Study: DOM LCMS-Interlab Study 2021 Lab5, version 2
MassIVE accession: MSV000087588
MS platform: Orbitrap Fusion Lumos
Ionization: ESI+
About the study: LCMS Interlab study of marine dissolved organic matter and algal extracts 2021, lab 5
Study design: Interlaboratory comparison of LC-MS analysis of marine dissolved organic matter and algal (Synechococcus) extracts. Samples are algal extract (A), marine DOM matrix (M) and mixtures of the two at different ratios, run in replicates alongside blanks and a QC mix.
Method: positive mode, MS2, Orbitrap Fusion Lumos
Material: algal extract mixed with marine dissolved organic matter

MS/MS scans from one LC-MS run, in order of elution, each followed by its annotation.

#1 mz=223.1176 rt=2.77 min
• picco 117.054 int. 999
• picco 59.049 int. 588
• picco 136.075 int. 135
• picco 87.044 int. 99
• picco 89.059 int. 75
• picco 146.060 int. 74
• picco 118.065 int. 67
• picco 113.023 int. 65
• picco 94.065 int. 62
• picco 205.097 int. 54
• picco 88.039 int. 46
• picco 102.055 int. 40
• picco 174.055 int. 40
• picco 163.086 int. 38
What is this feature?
Ion C9H19O6+, likely [M+H]+ of C9H18O6; structure open. Estimated probability 0.99.
Peak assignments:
m/z 117.054 C5H9O3+ (C4H10O3 lost)
m/z 113.023 C5H5O3+ (C4H14O3 lost)
m/z 89.059 C4H9O2+ (C5H10O4 lost)
m/z 87.044 C4H7O2+ (C5H12O4 lost)
m/z 59.049 C3H7O+ (C6H12O5 lost)

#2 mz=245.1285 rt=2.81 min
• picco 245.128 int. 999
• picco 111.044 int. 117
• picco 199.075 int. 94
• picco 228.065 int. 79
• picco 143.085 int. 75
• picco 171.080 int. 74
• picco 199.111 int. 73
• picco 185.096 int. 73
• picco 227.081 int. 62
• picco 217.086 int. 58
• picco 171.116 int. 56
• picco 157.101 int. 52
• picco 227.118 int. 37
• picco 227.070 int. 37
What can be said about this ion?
The ion is C14H17N2O2+. Estimated probability 0.99.
Peak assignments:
m/z 245.128 C14H17N2O2+ (precursor)
m/z 227.118 C14H15N2O+ (H2O lost)
m/z 199.075 C13H11O2+ (CH6N2 lost)
m/z 185.096 C13H13O+ (CH4N2O lost)
m/z 171.116 C13H15+ (CH2N2O2 lost)
m/z 171.080 C12H11O+ (C2H6N2O lost)
m/z 157.101 C12H13+ (C2H4N2O2 lost)
m/z 143.085 C11H11+ (C3H6N2O2 lost)
m/z 111.044 C6H7O2+ (C8H10N2 lost)

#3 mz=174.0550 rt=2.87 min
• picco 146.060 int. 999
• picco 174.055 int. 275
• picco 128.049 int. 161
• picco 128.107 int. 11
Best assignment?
Ion C10H8NO2+, likely [M+H]+ of C10H7NO2; structure open. Estimated probability 0.98.
Chance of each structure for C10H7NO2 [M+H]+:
0.34 2-quinolinecarboxylic acid, O=C(O)c1ccc2ccccc2n1
0.05 N-Phenylmaleimide, O=C1C=CC(=O)N1c1ccccc1
0.61 not listed
Peak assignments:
m/z 174.055 C10H8NO2+ (precursor)
m/z 146.060 C9H8NO+ (CO lost)
m/z 128.049 C9H6N+ (CH2O2 lost)

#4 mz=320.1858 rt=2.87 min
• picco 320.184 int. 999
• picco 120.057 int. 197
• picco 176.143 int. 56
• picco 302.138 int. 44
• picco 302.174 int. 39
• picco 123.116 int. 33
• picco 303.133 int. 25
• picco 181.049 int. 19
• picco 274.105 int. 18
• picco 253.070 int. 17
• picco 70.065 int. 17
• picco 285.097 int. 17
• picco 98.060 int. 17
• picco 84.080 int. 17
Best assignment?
The ion is C18H26NO4+. Estimated probability 0.97.
Peak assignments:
m/z 320.184 C18H26NO4+ (precursor)
m/z 302.174 C18H24NO3+ (H2O lost)
m/z 181.049 C9H9O4+ (C9H17N lost)
m/z 176.143 C12H18N+ (C6H8O4 lost)
m/z 123.116 C9H15+ (C9H11NO4 lost)
m/z 120.057 C8H8O+•
m/z 98.060 C5H8NO+
m/z 84.080 C5H10N+
m/z 70.065 C4H8N+

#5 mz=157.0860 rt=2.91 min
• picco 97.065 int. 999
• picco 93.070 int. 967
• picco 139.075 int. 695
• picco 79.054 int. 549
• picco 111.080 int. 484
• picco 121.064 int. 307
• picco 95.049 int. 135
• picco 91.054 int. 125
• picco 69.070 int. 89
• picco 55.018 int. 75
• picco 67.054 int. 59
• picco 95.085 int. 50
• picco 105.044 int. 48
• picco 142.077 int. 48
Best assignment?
The ion is C8H13O3+. Estimated probability 1.00.
Peak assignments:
m/z 139.075 C8H11O2+ (H2O lost)
m/z 121.064 C8H9O+ (2 H2O lost)
m/z 111.080 C7H11O+ (CH2O2 lost)
m/z 97.065 C6H9O+ (C2H4O2 lost)
m/z 95.085 C7H11+ (CH2O3 lost)
m/z 95.049 C6H7O+ (C2H6O2 lost)
m/z 93.070 C7H9+ (CH2O2 + H2O lost)
m/z 91.054 C7H7+ (CH6O3 lost)
m/z 79.054 C6H7+ (C2H6O3 lost)
m/z 69.070 C5H9+ (C3H4O3 lost)
m/z 67.054 C5H7+ (C3H6O3 lost)
m/z 55.018 C3H3O+ (C5H10O2 lost)
